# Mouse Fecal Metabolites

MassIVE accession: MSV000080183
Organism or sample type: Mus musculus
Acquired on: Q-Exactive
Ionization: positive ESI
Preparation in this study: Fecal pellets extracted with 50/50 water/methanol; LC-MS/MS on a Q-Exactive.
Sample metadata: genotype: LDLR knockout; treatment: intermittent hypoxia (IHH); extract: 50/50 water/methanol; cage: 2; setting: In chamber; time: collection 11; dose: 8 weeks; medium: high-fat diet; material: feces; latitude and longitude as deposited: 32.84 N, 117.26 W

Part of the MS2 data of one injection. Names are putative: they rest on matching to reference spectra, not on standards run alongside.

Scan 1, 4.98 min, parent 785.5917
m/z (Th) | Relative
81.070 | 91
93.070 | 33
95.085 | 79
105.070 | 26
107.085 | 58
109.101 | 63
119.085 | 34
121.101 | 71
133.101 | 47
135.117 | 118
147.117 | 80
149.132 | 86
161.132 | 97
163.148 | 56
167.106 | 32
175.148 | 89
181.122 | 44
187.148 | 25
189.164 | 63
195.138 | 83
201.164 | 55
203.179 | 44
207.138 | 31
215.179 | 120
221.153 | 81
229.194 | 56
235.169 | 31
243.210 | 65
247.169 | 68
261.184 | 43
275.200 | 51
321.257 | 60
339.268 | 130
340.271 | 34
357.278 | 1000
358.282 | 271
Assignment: The ion is C48H81O8+. Class: Steroids and steroid derivatives. (p = 1.00).
Chance of each structure for C24H40O4 [2M+H]+: Deoxycholic acid, CC(CCC(=O)O)C1CCC2C3CCC4CC(O)CCC4(C)C3CC(O)C12C: 0.30; ChenoDeoxyCholic acid, CC(CCC(=O)O)C1CCC2C3C(O)CC4CC(O)CCC4(C)C3CCC12C: 0.13; Hyodeoxycholic acid, CC(CCC(=O)O)C1CCC2C3CC(O)C4CC(O)CCC4(C)C3CCC12C: 0.05; CC(CCC(=O)O)C1CCC2C3CCC4CC(O)CCC4(C)C3C(O)CC12C: 0.04; 1beta,3alpha-Dihydroxy-5beta-cholan-24-oic Acid, CC(CCC(=O)O)C1CCC2C3CCC4CC(O)CC(O)C4(C)C3CCC12C: 0.03; not listed: 0.45
Peak assignments: 357.278 C24H37O2+; 339.268 C24H35O+; 321.257 C24H33+; 275.200 C18H27O2+; 261.184 C17H25O2+; 247.169 C16H23O2+; 243.210 C18H27+; 229.194 C17H25+; 221.153 C14H21O2+; 215.179 C16H23+; 203.179 C15H23+; 201.164 C15H21+; 195.138 C12H19O2+; 189.164 C14H21+; 181.122 C11H17O2+; 175.148 C13H19+; 163.148 C12H19+; 161.132 C12H17+; 149.132 C11H17+; 147.117 C11H15+; 135.117 C10H15+; 133.101 C10H13+; 121.101 C9H13+; 109.101 C8H13+; 107.085 C8H11+; 95.085 C7H11+; 81.070 C6H9+

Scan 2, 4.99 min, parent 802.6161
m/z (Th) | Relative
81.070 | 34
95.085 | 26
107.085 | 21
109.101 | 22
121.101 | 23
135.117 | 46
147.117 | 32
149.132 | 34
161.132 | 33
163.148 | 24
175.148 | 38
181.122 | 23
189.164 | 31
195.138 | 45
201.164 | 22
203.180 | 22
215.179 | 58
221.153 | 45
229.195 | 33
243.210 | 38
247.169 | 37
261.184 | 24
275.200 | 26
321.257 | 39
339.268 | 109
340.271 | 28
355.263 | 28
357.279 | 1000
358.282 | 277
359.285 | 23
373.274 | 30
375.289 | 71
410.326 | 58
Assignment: The ion is C48H84NO8+. Another ion of the same compound would help confirm this. (p = 0.98).
Peak assignments: 410.326 C24H44NO4+; 375.289 C24H39O3+; 357.279 C24H37O2+; 339.268 C24H35O+; 221.153 C14H21O2+; 215.179 C16H23+; 195.138 C12H19O2+; 135.117 C10H15+

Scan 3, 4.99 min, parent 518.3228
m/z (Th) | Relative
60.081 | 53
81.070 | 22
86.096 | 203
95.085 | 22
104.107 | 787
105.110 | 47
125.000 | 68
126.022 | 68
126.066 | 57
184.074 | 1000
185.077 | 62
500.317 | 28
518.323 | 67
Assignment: LPC 18:3, C26H48NO7P, [M+H]+; lysophosphatidylcholine by its class-specific fragments.
Peak assignments: 518.323 C26H49NO7P+ (precursor); 184.074 C5H15NO4P+; 125.000 C2H6O4P+; 104.107 C5H14NO+; 86.096 C5H12N+; 60.081 C3H10N+

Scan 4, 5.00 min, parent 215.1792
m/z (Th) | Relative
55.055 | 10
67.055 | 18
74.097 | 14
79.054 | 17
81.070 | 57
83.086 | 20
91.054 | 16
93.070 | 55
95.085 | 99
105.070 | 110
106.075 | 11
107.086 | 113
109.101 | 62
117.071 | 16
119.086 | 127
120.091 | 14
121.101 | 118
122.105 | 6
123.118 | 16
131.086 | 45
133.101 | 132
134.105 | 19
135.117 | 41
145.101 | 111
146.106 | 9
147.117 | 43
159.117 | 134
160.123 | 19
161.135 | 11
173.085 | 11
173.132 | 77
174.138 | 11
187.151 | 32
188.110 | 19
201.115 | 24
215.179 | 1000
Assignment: The ion is C16H23+. (p = 1.00).
Peak assignments: 215.179 C16H23+ (precursor); 173.132 C13H17+ (loss of C3H6); 159.117 C12H15+ (loss of C4H8); 147.117 C11H15+ (loss of C5H8); 145.101 C11H13+ (loss of C5H10); 135.117 C10H15+ (loss of C6H8); 133.101 C10H13+ (loss of C6H10); 131.086 C10H11+ (loss of C6H12); 121.101 C9H13+ (loss of C7H10); 119.086 C9H11+ (loss of C7H12); 109.101 C8H13+ (loss of C8H10); 107.086 C8H11+ (loss of C8H12); 105.070 C8H9+ (loss of C8H14); 95.085 C7H11+ (loss of C9H12); 93.070 C7H9+ (loss of C9H14); 91.054 C7H7+ (loss of C9H16); 83.086 C6H11+ (loss of C10H12); 81.070 C6H9+ (loss of C10H14); 79.054 C6H7+ (loss of C10H16); 67.055 C5H7+ (loss of C11H16); 55.055 C4H7+ (loss of C12H16)

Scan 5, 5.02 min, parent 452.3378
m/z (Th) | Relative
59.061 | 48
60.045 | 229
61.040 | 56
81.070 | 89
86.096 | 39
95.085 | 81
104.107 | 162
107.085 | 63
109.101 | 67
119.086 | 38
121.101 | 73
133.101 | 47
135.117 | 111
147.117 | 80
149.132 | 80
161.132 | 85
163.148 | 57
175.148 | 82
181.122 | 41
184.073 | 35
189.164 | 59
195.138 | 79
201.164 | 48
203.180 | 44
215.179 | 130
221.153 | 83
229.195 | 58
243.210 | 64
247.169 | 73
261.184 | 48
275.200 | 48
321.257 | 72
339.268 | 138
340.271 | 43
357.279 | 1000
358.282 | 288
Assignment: The ion is C26H46NO5+. Class: Steroids and steroid derivatives. (p = 0.99).
Peak assignments: 357.279 C24H37O2+ (loss of C2H9NO3); 339.268 C24H35O+ (loss of C2H11NO4); 321.257 C24H33+ (loss of C2H13NO5); 275.200 C18H27O2+ (loss of C8H19NO3); 261.184 C17H25O2+ (loss of C9H21NO3); 247.169 C16H23O2+; 243.210 C18H27+; 229.195 C17H25+; 221.153 C14H21O2+; 215.179 C16H23+; 203.180 C15H23+; 201.164 C15H21+; 195.138 C12H19O2+; 189.164 C14H21+; 181.122 C11H17O2+; 175.148 C13H19+; 163.148 C12H19+; 161.132 C12H17+; 149.132 C11H17+; 147.117 C11H15+; 135.117 C10H15+; 133.101 C10H13+; 121.101 C9H13+; 109.101 C8H13+; 107.085 C8H11+; 95.085 C7H11+; 81.070 C6H9+

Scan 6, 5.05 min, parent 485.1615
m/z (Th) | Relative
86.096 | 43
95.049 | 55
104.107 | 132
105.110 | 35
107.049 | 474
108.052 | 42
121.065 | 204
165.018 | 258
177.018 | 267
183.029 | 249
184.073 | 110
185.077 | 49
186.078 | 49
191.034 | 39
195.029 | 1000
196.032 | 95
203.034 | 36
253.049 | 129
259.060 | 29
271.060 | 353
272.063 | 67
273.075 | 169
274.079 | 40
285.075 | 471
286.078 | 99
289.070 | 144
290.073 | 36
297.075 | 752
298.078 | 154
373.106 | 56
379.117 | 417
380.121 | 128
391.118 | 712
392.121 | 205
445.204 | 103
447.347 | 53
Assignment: Likely formula C29H24O7 ([M+H]+, ion C29H25O7+). Class: Diarylheptanoids. (p = 0.98).
Peak assignments: 391.118 C23H19O6+ (loss of C6H6O); 379.117 C22H19O6+ (loss of C7H6O); 373.106 C23H17O5+ (loss of C6H8O2); 297.075 C17H13O5+ (loss of C12H12O2); 289.070 C15H13O6+ (loss of C14H12O); 285.075 C16H13O5+; 273.075 C15H13O5+; 271.060 C15H11O5+; 253.049 C15H9O4+; 195.029 C9H7O5+; 184.073 C9H12O4+•; 183.029 C8H7O5+; 177.018 C9H5O4+; 165.018 C8H5O4+; 121.065 C8H9O+; 107.049 C7H7O+; 95.049 C6H7O+

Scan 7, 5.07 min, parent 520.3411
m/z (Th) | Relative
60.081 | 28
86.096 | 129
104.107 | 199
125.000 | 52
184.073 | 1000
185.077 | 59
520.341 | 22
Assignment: Level 3: LPC 18:2 | C26H50NO7P | [M+H]+.
Peak assignments: 520.341 C26H51NO7P+ (precursor); 184.073 C5H15NO4P+; 125.000 C2H6O4P+; 104.107 C5H14NO+; 86.096 C5H12N+

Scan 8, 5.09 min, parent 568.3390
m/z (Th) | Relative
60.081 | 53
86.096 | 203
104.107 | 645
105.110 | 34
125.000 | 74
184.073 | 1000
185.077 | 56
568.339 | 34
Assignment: [M+H]+ of LPC 22:6, C30H50NO7P (rule-based lipid annotation).
Peak assignments: 568.339 C30H51NO7P+ (precursor); 184.073 C5H15NO4P+; 125.000 C2H6O4P+; 104.107 C5H14NO+; 86.096 C5H12N+; 60.081 C3H10N+

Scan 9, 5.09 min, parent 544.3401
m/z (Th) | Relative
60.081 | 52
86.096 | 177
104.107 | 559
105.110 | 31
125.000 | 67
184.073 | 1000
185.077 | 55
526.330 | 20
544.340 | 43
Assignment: Level 3: LPC 20:4 | C28H50NO7P | [M+H]+.
Peak assignments: 544.340 C28H51NO7P+ (precursor); 184.073 C5H15NO4P+; 125.000 C2H6O4P+; 104.107 C5H14NO+; 86.096 C5H12N+; 60.081 C3H10N+

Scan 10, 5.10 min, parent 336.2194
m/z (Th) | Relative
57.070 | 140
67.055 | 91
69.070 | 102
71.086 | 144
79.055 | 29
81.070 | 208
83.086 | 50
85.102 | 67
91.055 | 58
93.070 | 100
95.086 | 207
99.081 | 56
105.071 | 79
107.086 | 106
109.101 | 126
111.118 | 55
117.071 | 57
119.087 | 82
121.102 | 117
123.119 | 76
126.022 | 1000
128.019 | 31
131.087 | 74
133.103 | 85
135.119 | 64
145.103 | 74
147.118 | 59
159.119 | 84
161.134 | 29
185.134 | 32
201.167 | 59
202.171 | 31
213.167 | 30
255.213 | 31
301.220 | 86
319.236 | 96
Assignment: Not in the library, but it fragments like FA 14:1 amide of taurine offset by +2.0157 = +H2. So [M+H]+ of C16H33NO4S. The scaffold is a hypothesis.
Peak assignments: 126.022 C2H8NO3S+; 121.102 C9H13+; 111.118 C8H15+; 109.101 C8H13+; 107.086 C8H11+; 99.081 C6H11O+; 95.086 C7H11+; 93.070 C7H9+; 91.055 C7H7+; 85.102 C6H13+; 83.086 C6H11+; 81.070 C6H9+; 79.055 C6H7+; 71.086 C5H11+; 69.070 C5H9+; 67.055 C5H7+; 57.070 C4H9+

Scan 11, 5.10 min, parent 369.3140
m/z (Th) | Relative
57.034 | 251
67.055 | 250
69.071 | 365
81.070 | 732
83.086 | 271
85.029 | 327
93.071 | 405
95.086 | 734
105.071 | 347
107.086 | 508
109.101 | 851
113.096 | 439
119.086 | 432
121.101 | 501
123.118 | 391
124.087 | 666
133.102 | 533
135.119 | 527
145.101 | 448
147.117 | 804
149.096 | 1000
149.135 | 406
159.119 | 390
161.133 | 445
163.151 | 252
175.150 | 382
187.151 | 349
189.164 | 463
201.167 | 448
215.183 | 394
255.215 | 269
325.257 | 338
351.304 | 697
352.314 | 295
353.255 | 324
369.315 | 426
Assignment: The ion is C26H41O+. (p = 1.00).
Peak assignments: 369.315 C26H41O+ (precursor); 352.314 C26H40+•; 351.304 C26H39+ (loss of H2O); 189.164 C14H21+ (loss of C12H20O); 161.133 C12H17+; 149.096 C10H13O+; 147.117 C11H15+; 145.101 C11H13+; 133.102 C10H13+; 121.101 C9H13+; 119.086 C9H11+; 113.096 C7H13O+; 109.101 C8H13+; 107.086 C8H11+; 105.071 C8H9+; 95.086 C7H11+; 93.071 C7H9+; 83.086 C6H11+; 81.070 C6H9+; 69.071 C5H9+; 67.055 C5H7+; 57.034 C3H5O+

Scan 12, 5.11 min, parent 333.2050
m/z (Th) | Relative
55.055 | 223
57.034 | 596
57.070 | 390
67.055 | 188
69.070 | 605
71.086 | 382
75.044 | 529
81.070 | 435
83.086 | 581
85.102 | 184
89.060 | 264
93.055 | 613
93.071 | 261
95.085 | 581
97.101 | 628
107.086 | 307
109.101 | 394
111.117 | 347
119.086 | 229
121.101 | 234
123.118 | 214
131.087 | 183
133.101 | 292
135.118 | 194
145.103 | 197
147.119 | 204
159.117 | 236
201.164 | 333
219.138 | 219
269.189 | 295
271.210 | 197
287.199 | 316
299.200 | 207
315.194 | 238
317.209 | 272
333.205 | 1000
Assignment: The ion is C20H29O4+. (p = 0.99).
Peak assignments: 333.205 C20H29O4+ (precursor); 315.194 C20H27O3+ (loss of H2O); 287.199 C19H27O2+ (loss of CH2O2); 269.189 C19H25O+ (loss of CH2O2 + H2O); 219.138 C14H19O2+ (loss of C6H10O2); 201.164 C15H21+ (loss of C5H8O4); 159.117 C12H15+ (loss of C8H14O4); 133.101 C10H13+; 121.101 C9H13+; 119.086 C9H11+; 111.117 C8H15+; 109.101 C8H13+; 107.086 C8H11+; 97.101 C7H13+; 95.085 C7H11+; 93.071 C7H9+; 93.055 C3H9O3+; 85.102 C6H13+; 83.086 C6H11+; 81.070 C6H9+; 75.044 C3H7O2+; 71.086 C5H11+; 69.070 C5H9+; 67.055 C5H7+; 57.070 C4H9+; 57.034 C3H5O+; 55.055 C4H7+

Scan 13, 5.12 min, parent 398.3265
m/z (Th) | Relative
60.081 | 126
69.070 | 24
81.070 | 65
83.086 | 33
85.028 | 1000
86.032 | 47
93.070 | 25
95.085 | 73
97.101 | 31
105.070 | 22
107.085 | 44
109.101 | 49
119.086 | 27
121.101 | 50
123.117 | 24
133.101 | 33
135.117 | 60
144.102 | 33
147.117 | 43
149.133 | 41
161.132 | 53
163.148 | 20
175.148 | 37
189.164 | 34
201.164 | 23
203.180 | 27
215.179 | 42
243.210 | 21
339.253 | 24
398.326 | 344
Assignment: Lipid: CAR 16:1 (C23H43NO4, [M+H]+).
Peak assignments: 398.326 C23H44NO4+ (precursor); 215.179 C16H23+ (loss of C7H21NO4); 161.132 C12H17+; 149.133 C11H17+; 147.117 C11H15+; 135.117 C10H15+; 121.101 C9H13+; 109.101 C8H13+; 107.085 C8H11+; 95.085 C7H11+; 85.028 C4H5O2+; 81.070 C6H9+; 60.081 C3H10N+

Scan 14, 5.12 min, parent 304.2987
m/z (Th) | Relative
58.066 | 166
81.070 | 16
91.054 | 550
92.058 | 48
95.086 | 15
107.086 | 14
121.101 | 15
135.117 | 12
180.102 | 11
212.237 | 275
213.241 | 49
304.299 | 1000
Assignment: [M]+ of C21H38N: Benzododecinium, CCCCCCCCCCCC[N+](C)(C)Cc1ccccc1, or an isomer much like it. Class: Benzene and substituted derivatives. (p = 0.94).
Chance of each structure for C21H38N [M]+: Benzododecinium, CCCCCCCCCCCC[N+](C)(C)Cc1ccccc1: 0.94; not listed: 0.06
Peak assignments: 304.299 C21H38N+ (precursor); 212.237 C14H30N+ (loss of C7H8); 91.054 C7H7+; 58.066 C3H8N+

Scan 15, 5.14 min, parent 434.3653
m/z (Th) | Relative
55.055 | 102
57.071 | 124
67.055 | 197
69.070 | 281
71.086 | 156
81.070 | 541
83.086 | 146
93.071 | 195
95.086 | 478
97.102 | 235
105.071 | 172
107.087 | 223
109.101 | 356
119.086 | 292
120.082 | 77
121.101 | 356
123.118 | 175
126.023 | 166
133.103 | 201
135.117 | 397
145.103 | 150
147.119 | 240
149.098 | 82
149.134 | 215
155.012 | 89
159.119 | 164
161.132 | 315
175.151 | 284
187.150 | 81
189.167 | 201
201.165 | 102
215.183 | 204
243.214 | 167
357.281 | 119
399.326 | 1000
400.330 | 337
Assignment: The ion is C27H48NO3+. Class: Steroids and steroid derivatives. (p = 1.00).
Chance of each structure for C27H44O3 [M+NH4]+: 3-hydroxy-5-cholestenoic acid, CC(CCCC(C)C1CCC2C3CC=C4CC(O)CCC4(C)C3CCC12C)C(=O)O: 0.30; not listed: 0.70
Peak assignments: 399.326 C27H43O2+ (loss of H2O + NH3); 201.165 C15H21+; 161.132 C12H17+; 135.117 C10H15+; 121.101 C9H13+; 119.086 C9H11+; 109.101 C8H13+; 97.102 C7H13+; 95.086 C7H11+; 93.071 C7H9+; 83.086 C6H11+; 81.070 C6H9+; 71.086 C5H11+; 69.070 C5H9+; 67.055 C5H7+; 57.071 C4H9+; 55.055 C4H7+

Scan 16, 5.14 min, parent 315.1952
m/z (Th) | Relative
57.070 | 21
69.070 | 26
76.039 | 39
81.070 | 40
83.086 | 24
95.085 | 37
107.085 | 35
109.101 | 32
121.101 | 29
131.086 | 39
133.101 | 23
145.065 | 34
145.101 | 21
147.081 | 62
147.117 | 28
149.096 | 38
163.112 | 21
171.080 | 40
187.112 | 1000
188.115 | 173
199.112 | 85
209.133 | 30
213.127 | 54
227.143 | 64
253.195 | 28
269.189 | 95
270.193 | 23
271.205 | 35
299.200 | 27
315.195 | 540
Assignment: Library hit: 1,4a-dimethyl-9-oxo-7-propan-2-yl-3,4,10,10a-tetrahydro-2H-phenanthrene-1-carboxylic acid; C20H26O3; [M+H]+; CC(C)c1ccc2c(c1)C(=O)CC1C(C)(C(=O)O)CCCC21C. Possibly an in-source product of 12.
Peak assignments: 315.195 C20H27O3+ (precursor); 271.205 C19H27O+ (loss of CO2); 269.189 C19H25O+ (loss of CH2O2); 253.195 C19H25+ (loss of CH2O3); 227.143 C16H19O+ (loss of C4H8O2); 213.127 C15H17O+ (loss of C5H10O2); 209.133 C16H17+ (loss of C4H10O3); 199.112 C14H15O+ (loss of C6H12O2); 187.112 C13H15O+ (loss of C7H12O2); 171.080 C12H11O+ (loss of C8H16O2); 163.112 C11H15O+ (loss of C9H12O2); 147.117 C11H15+ (loss of C9H12O3); 147.081 C10H11O+ (loss of C10H16O2); 145.065 C10H9O+ (loss of C10H18O2); 131.086 C10H11+ (loss of C10H16O3); 107.085 C8H11+

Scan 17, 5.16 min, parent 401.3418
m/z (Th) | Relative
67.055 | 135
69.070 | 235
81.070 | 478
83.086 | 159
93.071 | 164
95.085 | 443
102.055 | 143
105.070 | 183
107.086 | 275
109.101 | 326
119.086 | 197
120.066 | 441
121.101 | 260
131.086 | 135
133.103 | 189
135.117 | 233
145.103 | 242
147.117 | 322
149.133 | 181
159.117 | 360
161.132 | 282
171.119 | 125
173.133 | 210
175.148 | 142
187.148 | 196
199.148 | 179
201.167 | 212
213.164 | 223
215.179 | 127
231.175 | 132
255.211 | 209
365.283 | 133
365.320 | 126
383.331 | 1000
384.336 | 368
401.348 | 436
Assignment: The ion is C27H45O2+. (p = 1.00).
Peak assignments: 383.331 C27H43O+ (loss of H2O); 365.320 C27H41+ (loss of 2 H2O); 255.211 C19H27+ (loss of C8H18O2); 231.175 C16H23O+ (loss of C11H22O); 215.179 C16H23+ (loss of C11H22O2); 213.164 C16H21+ (loss of C11H24O2); 199.148 C15H19+; 187.148 C14H19+; 175.148 C13H19+; 173.133 C13H17+; 161.132 C12H17+; 159.117 C12H15+; 149.133 C11H17+; 147.117 C11H15+; 135.117 C10H15+; 131.086 C10H11+; 121.101 C9H13+; 119.086 C9H11+; 109.101 C8H13+; 107.086 C8H11+; 105.070 C8H9+; 95.085 C7H11+; 93.071 C7H9+; 83.086 C6H11+; 81.070 C6H9+; 69.070 C5H9+; 67.055 C5H7+

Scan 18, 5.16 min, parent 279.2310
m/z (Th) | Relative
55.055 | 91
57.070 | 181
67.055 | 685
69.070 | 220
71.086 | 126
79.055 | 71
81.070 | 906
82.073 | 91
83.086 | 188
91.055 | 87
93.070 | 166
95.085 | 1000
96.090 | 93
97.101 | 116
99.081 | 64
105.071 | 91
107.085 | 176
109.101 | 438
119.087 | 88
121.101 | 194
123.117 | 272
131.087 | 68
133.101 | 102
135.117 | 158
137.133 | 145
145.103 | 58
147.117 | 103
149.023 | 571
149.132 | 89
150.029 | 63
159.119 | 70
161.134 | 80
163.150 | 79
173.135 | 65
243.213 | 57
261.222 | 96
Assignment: The ion is C18H31O2+. Class: Fatty Acyls. (p = 1.00).
Peak assignments: 261.222 C18H29O+ (loss of H2O); 149.132 C11H17+ (loss of C7H14O2); 147.117 C11H15+ (loss of C7H16O2); 137.133 C10H17+ (loss of C8H14O2); 135.117 C10H15+ (loss of C8H16O2); 133.101 C10H13+ (loss of C8H18O2); 123.117 C9H15+ (loss of C9H16O2); 121.101 C9H13+ (loss of C9H18O2); 109.101 C8H13+ (loss of C10H18O2); 107.085 C8H11+ (loss of C10H20O2); 99.081 C6H11O+ (loss of C12H20O); 97.101 C7H13+ (loss of C11H18O2); 95.085 C7H11+ (loss of C11H20O2); 93.070 C7H9+ (loss of C11H22O2); 91.055 C7H7+ (loss of C11H24O2); 83.086 C6H11+ (loss of C12H20O2); 81.070 C6H9+ (loss of C12H22O2); 79.055 C6H7+; 71.086 C5H11+; 69.070 C5H9+; 67.055 C5H7+; 57.070 C4H9+; 55.055 C4H7+
